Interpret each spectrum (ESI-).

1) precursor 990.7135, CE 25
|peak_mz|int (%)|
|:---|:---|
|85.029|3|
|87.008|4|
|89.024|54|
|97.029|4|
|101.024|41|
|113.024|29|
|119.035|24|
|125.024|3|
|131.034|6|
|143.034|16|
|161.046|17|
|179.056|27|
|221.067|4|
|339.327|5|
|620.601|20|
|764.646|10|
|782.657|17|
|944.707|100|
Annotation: Ion formula C53H100NO15-; adduct and structure open. Class: Sphingolipids. tR 12.8 min.
Peak formulas, by exact mass: 944.707 = C52H98NO13- loss of CH2O2; 764.646 = C46H86NO7-; 620.601 = C40H78NO3-; 179.056 = C6H11O6-; 161.046 = C6H9O5-; 131.034 = C5H7O4-; 119.035 = C4H7O4-

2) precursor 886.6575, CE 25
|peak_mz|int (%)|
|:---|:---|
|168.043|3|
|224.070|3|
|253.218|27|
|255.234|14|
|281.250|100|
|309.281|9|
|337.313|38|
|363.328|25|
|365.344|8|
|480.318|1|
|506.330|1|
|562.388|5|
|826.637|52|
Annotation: Fragments are those of a phosphatidylcholine. Mass fits PC 40:2, C48H92NO8P, as [M+HCOO]-. tR 12.8 min.
Peak formulas, by exact mass: 826.637 = C47H89NO8P- loss of C2H4O2; 562.388 = C29H57NO7P-; 365.344 = C24H45O2-; 363.328 = C24H43O2-; 337.313 = C22H41O2-; 309.281 = C20H37O2-; 281.250 = C18H33O2-; 255.234 = C16H31O2-; 253.218 = C16H29O2-

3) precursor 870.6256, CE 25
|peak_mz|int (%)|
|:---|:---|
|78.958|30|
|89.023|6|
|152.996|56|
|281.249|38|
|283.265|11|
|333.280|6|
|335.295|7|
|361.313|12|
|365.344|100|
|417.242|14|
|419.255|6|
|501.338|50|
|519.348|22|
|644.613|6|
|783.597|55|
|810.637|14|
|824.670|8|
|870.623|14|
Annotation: phosphatidylserine; PS 18:1_24:1; C48H90NO10P; [M-H]-. tR 12.8 min.
Peak formulas, by exact mass: 870.623 = precursor; 644.613 = C39H83NO3P-; 519.348 = C27H52O7P-; 501.338 = C27H50O6P-; 417.242 = C21H38O6P-; 365.344 = C24H45O2-; 361.313 = C24H41O2-; 333.280 = C22H37O2-; 283.265 = C18H35O2-; 281.249 = C18H33O2-; 152.996 = C3H6O5P-

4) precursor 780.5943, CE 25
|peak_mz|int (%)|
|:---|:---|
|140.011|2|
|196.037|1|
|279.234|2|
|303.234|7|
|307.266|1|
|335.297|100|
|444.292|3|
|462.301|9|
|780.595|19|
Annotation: Ion C45H83NO7P-, likely [M-H]- of C45H84NO7P; structure open. Class: Glycerophospholipids. tR 12.8 min.
Peak formulas, by exact mass: 780.595 = precursor; 462.301 = C23H45NO6P-; 335.297 = C22H39O2-; 303.234 = C20H31O2-

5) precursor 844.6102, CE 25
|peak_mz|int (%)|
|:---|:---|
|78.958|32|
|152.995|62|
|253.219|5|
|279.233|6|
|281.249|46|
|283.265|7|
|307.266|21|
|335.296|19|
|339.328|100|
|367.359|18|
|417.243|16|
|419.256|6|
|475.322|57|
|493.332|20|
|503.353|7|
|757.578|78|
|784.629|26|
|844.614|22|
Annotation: phosphatidylserine; PS 18:1_22:0; C46H88NO10P; [M-H]-. Chain lengths come from the fragments; sn-positions and double-bond positions are open. tR 12.8 min.
Peak formulas, by exact mass: 844.614 = precursor; 757.578 = C43H82O8P- loss of C3H5NO2; 503.353 = C27H52O6P-; 493.332 = C25H50O7P-; 475.322 = C25H48O6P-; 417.243 = C21H38O6P-; 367.359 = C24H47O2-; 339.328 = C22H43O2-; 335.296 = C22H39O2-; 307.266 = C20H35O2-; 283.265 = C18H35O2-; 281.249 = C18H33O2-; 279.233 = C18H31O2-; 253.219 = C16H29O2-; 152.995 = C3H6O5P-

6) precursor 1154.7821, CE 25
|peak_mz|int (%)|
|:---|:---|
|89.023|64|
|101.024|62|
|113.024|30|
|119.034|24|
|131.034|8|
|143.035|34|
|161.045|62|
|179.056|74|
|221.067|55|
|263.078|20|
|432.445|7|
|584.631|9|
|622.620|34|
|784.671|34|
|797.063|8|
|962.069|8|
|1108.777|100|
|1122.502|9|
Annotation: Ion formula C59H112NO20-; adduct and structure open. Class: Sphingolipids. tR 12.8 min.
Peak formulas, by exact mass: 1108.777 = C58H110NO18- loss of CH2O2; 784.671 = C46H90NO8-; 263.078 = C10H15O8-; 221.067 = C8H13O7-; 179.056 = C6H11O6-; 161.045 = C6H9O5-; 143.035 = C6H7O4-; 131.034 = C5H7O4-; 119.034 = C4H7O4-; 113.024 = C5H5O3-

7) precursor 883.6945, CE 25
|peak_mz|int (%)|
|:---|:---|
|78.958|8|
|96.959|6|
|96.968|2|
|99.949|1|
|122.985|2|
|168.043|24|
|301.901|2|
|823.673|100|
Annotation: Fragments are those of a sphingomyelin. Mass fits SM 44:3;O2, C49H95N2O6P, as [M+HCOO]-. tR 12.9 min.
Peak formulas, by exact mass: 823.673 = C48H92N2O6P- loss of C2H4O2; 168.043 = C4H11NO4P-

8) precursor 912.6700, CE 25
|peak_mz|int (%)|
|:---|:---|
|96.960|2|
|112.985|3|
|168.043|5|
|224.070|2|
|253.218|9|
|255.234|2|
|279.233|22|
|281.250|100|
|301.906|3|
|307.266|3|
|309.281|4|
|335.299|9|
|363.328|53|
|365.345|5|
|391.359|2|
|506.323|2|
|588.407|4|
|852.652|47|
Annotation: Level 3: PC 18:1_24:2 | C50H94NO8P | [M+HCOO]-. tR 12.9 min.
Peak formulas, by exact mass: 852.652 = C49H91NO8P- loss of C2H4O2; 365.345 = C24H45O2-; 363.328 = C24H43O2-; 309.281 = C20H37O2-; 281.250 = C18H33O2-; 279.233 = C18H31O2-; 253.218 = C16H29O2-; 168.043 = C4H11NO4P-

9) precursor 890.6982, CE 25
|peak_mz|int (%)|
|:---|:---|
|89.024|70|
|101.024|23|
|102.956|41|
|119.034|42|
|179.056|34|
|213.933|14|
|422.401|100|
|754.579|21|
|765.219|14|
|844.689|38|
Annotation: Ion formula C49H96NO12-; adduct and structure open. tR 12.9 min.
Peak formulas, by exact mass: 844.689 = C48H94NO10- loss of CH2O2; 422.401 = C27H52NO2-; 179.056 = C6H11O6-; 119.034 = C4H7O4-

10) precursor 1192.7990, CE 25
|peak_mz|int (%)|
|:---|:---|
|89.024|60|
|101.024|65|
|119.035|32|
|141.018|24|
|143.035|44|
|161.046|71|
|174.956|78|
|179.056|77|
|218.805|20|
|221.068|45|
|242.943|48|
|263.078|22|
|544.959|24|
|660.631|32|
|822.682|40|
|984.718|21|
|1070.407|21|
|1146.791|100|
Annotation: Ion formula C62H114NO20-; adduct and structure open. Class: Sphingolipids. tR 13.0 min.
Peak formulas, by exact mass: 1146.791 = C61H112NO18- loss of CH2O2; 984.718 = C55H100O14-•; 263.078 = C10H15O8-; 221.068 = C8H13O7-; 179.056 = C6H11O6-; 161.046 = C6H9O5-; 143.035 = C6H7O4-; 119.035 = C4H7O4-; 101.024 = C4H5O3-; 89.024 = C3H5O3-

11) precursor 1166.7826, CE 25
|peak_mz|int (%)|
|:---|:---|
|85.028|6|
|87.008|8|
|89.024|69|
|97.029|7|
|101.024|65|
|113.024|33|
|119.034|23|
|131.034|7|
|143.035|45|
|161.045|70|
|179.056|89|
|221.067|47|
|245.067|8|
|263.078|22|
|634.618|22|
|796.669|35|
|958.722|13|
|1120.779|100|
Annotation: Ion formula C60H112NO20-; adduct and structure open. Class: Sphingolipids. tR 13.0 min.
Peak formulas, by exact mass: 1120.779 = C59H110NO18- loss of CH2O2; 958.722 = C53H100NO13-; 796.669 = C47H90NO8-; 263.078 = C10H15O8-; 245.067 = C10H13O7-; 221.067 = C8H13O7-; 179.056 = C6H11O6-; 161.045 = C6H9O5-; 143.035 = C6H7O4-

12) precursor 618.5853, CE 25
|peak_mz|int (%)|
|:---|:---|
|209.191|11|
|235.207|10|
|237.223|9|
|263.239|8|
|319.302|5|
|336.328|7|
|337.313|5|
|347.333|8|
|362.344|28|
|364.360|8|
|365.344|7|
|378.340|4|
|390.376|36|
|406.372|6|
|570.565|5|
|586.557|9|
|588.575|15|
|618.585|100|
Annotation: Ion formula C40H76NO3-; adduct and structure open. Class: Sphingolipids. tR 13.0 min.
Peak formulas, by exact mass: 618.585 = precursor; 588.575 = C39H74NO2- loss of CH2O; 586.557 = C39H72NO2- loss of CH4O; 390.376 = C26H48NO-; 378.340 = C24H44NO2-; 365.344 = C24H45O2-; 364.360 = C24H46NO-; 362.344 = C24H44NO-; 347.333 = C24H43O-; 336.328 = C22H42NO-; 319.302 = C22H39O-; 263.239 = C18H31O-; 237.223 = C16H29O-; 235.207 = C16H27O-; 209.191 = C14H25O-

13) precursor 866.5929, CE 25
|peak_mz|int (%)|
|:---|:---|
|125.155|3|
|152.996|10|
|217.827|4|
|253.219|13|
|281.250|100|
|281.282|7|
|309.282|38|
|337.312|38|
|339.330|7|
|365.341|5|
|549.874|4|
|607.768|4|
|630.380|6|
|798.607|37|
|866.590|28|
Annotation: No annotation. tR 13.0 min.

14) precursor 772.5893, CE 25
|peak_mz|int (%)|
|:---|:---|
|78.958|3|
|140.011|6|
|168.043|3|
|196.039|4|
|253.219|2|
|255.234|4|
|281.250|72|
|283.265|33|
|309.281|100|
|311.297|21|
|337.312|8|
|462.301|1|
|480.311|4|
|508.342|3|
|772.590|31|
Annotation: phosphatidylethanolamine; PE 38:1; C43H84NO8P; [M-H]-. Sum composition; the individual chains are not resolved. tR 13.1 min.
Peak formulas, by exact mass: 772.590 = precursor; 480.311 = C23H47NO7P-; 337.312 = C22H41O2-; 311.297 = C20H39O2-; 309.281 = C20H37O2-; 283.265 = C18H35O2-; 281.250 = C18H33O2-; 255.234 = C16H31O2-; 140.011 = C2H7NO4P-

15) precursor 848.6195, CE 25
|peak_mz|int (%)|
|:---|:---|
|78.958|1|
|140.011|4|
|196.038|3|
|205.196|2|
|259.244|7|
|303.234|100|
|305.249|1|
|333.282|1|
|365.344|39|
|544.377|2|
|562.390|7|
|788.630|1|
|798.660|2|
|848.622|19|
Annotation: Head-group and chain ions give phosphatidylethanolamine: PE 20:4_24:1, C49H88NO8P, [M-H]-. Double-bond positions are not determined. tR 13.1 min.
Peak formulas, by exact mass: 848.622 = precursor; 562.390 = C29H57NO7P-; 365.344 = C24H45O2-; 303.234 = C20H31O2-; 259.244 = C19H31-; 140.011 = C2H7NO4P-

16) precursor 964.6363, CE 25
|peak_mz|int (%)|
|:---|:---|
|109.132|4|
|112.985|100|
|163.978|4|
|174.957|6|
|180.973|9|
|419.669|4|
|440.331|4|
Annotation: Unassigned. tR 13.2 min.

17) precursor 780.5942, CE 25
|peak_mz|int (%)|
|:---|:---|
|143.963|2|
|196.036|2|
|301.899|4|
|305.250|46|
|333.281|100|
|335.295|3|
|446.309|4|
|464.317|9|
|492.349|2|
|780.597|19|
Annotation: Ion C45H83NO7P-, likely [M-H]- of C45H84NO7P; structure open. Class: Glycerophospholipids. tR 13.2 min.
Peak formulas, by exact mass: 780.597 = precursor; 464.317 = C23H47NO6P-; 333.281 = C22H37O2-; 305.250 = C20H33O2-

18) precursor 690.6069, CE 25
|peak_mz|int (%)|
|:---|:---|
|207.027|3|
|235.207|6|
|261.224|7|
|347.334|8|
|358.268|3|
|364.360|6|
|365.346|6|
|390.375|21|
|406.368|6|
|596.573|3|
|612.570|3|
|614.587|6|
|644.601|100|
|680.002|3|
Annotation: Ion formula C43H80NO5-; adduct and structure open. tR 13.2 min.
Peak formulas, by exact mass: 644.601 = C42H78NO3- loss of CH2O2; 390.375 = C26H48NO-; 364.360 = C24H46NO-; 347.334 = C24H43O-; 261.224 = C18H29O-; 235.207 = C16H27O-

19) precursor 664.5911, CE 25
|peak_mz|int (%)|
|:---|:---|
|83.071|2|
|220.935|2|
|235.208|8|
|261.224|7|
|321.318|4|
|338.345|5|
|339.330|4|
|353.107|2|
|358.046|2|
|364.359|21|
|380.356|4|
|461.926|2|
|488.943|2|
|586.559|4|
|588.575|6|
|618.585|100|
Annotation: Ion formula C41H78NO5-; adduct and structure open. Class: Fatty Acyls. tR 13.2 min.
Peak formulas, by exact mass: 618.585 = C40H76NO3- loss of CH2O2; 588.575 = C39H74NO2- loss of C2H4O3; 364.359 = C24H46NO-; 261.224 = C18H29O-; 235.208 = C16H27O-

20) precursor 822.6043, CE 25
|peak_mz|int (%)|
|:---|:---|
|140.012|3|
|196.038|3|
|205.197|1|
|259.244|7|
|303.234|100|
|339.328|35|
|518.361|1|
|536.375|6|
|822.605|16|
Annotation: Head-group and chain ions give phosphatidylethanolamine: PE 20:4_22:0, C47H86NO8P, [M-H]-. tR 13.2 min.
Peak formulas, by exact mass: 822.605 = precursor; 536.375 = C27H55NO7P-; 339.328 = C22H43O2-; 303.234 = C20H31O2-; 259.244 = C19H31-

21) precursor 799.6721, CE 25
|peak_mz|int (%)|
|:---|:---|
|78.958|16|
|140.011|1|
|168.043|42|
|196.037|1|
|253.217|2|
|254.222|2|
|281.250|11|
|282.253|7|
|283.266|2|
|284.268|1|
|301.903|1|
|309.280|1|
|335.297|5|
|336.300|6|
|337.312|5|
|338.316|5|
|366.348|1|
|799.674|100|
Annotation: Ion C46H92N2O6P-, likely [M-H]- of C46H93N2O6P; structure open. Class: Sphingolipids. tR 13.2 min.
Peak formulas, by exact mass: 799.674 = precursor; 337.312 = C22H41O2-; 335.297 = C22H39O2-; 283.266 = C18H35O2-; 281.250 = C18H33O2-; 168.043 = C4H11NO4P-

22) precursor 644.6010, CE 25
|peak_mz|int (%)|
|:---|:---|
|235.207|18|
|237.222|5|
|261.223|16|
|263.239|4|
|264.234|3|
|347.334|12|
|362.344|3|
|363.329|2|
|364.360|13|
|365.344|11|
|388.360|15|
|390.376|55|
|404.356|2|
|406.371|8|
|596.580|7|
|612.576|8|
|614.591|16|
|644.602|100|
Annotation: Ion formula C42H78NO3-; adduct and structure open. Co-elutes with scan 18, which gives this ion as a fragment: possibly formed in the source. tR 13.2 min.
Peak formulas, by exact mass: 644.602 = precursor; 614.591 = C41H76NO2- loss of CH2O; 612.576 = C41H74NO2- loss of CH4O; 596.580 = C41H74NO- loss of CH4O2; 406.371 = C26H48NO2-; 404.356 = C26H46NO2-; 390.376 = C26H48NO-; 388.360 = C26H46NO-; 365.344 = C24H45O2-; 364.360 = C24H46NO-; 363.329 = C24H43O2-; 362.344 = C24H44NO-; 347.334 = C24H43O-; 264.234 = C17H30NO-; 263.239 = C18H31O-; 261.223 = C18H29O-; 237.222 = C16H29O-; 235.207 = C16H27O-

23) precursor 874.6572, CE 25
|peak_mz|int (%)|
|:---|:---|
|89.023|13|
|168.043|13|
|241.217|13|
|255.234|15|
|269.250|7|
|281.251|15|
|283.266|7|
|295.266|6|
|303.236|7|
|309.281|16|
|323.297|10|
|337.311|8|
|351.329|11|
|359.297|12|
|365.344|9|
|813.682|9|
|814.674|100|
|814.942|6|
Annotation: Ion C48H93NO10P-, likely [M+HCOO]- of C47H92NO8P; structure open. Class: Glycerophospholipids. tR 13.2 min.
Peak formulas, by exact mass: 365.344 = C24H45O2-; 359.297 = C24H39O2-; 323.297 = C21H39O2-; 309.281 = C20H37O2-; 269.250 = C17H33O2-; 255.234 = C16H31O2-; 241.217 = C15H29O2-; 168.043 = C4H11NO4P-

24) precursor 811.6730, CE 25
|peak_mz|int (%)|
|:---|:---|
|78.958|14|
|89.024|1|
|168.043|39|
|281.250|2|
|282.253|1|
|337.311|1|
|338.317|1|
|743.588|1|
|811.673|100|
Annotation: Ion C47H92N2O6P-, likely [M-H]- of C47H93N2O6P; structure open. Class: Sphingolipids. tR 13.2 min.
Peak formulas, by exact mass: 811.673 = precursor; 281.250 = C18H33O2-; 168.043 = C4H11NO4P-

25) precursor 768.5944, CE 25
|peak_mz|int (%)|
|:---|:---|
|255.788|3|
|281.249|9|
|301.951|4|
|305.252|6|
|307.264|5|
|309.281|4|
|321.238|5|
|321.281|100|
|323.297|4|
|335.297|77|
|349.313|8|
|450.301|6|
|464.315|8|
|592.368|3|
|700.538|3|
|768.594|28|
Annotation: Ion C44H83NO7P-, likely [M-H]- of C44H84NO7P; structure open. Class: Glycerophospholipids. tR 13.3 min.
Peak formulas, by exact mass: 768.594 = precursor; 464.315 = C23H47NO6P-; 450.301 = C22H45NO6P-; 349.313 = C23H41O2-; 335.297 = C22H39O2-; 323.297 = C21H39O2-; 321.281 = C21H37O2-; 307.264 = C20H35O2-; 281.249 = C18H33O2-

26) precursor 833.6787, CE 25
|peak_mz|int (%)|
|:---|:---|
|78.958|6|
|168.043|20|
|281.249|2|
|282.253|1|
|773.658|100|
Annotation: Level 3: SM 40:0;O2 | C45H93N2O6P | [M+HCOO]-. Only the total of carbons and double bonds is known. tR 13.3 min.
Peak formulas, by exact mass: 773.658 = C44H90N2O6P- loss of C2H4O2; 168.043 = C4H11NO4P-

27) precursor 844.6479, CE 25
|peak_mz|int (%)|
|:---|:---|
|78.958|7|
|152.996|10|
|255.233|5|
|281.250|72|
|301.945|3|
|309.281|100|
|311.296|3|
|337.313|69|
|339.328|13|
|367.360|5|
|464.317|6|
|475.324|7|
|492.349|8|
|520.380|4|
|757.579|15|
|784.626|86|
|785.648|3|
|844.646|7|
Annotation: Ion C47H91NO9P-, likely [M+HCOO]- of C46H90NO7P; structure open. Class: Glycerophospholipids. tR 13.3 min.
Peak formulas, by exact mass: 844.646 = precursor; 784.626 = C45H87NO7P- loss of C2H4O2; 757.579 = C43H82O8P- loss of C4H9NO; 520.380 = C27H55NO6P-; 492.349 = C25H51NO6P-; 464.317 = C30H42NO3-; 367.360 = C24H47O2-; 339.328 = C22H43O2-; 337.313 = C22H41O2-; 309.281 = C20H37O2-; 281.250 = C18H33O2-; 255.233 = C16H31O2-; 152.996 = C3H6O5P-; 78.958 = O3P-

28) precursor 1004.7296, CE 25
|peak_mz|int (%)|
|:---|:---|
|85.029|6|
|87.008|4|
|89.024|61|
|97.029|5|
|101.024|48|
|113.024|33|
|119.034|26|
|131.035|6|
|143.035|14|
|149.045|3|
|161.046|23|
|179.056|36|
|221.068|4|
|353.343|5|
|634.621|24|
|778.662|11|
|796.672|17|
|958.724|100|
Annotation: Ion formula C54H102NO15-; adduct and structure open. Class: Sphingolipids. tR 13.3 min.
Peak formulas, by exact mass: 958.724 = C53H100NO13- loss of CH2O2; 353.343 = C23H45O2-; 221.068 = C8H13O7-; 179.056 = C6H11O6-; 161.046 = C6H9O5-; 143.035 = C6H7O4-; 131.035 = C5H7O4-; 113.024 = C5H5O3-; 87.008 = C3H3O3-

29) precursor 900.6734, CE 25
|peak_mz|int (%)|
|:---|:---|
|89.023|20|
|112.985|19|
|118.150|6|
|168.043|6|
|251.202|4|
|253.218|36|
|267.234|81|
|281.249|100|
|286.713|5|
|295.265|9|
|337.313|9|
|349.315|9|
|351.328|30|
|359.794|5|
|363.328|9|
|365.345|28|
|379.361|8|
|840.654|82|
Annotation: [M+HCOO]- of PC 41:2, C49H94NO8P (rule-based lipid annotation). tR 13.3 min.
Peak formulas, by exact mass: 363.328 = C24H43O2-; 351.328 = C23H43O2-; 337.313 = C22H41O2-; 295.265 = C19H35O2-; 281.249 = C18H33O2-; 267.234 = C17H31O2-; 253.218 = C16H29O2-; 251.202 = C16H27O2-; 168.043 = C4H11NO4P-

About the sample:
Species: Homo sapiens
MS platform: ABI Sciex 6600 TripleTOF
Material: Cultured cells
Genotype: wild type
Strain: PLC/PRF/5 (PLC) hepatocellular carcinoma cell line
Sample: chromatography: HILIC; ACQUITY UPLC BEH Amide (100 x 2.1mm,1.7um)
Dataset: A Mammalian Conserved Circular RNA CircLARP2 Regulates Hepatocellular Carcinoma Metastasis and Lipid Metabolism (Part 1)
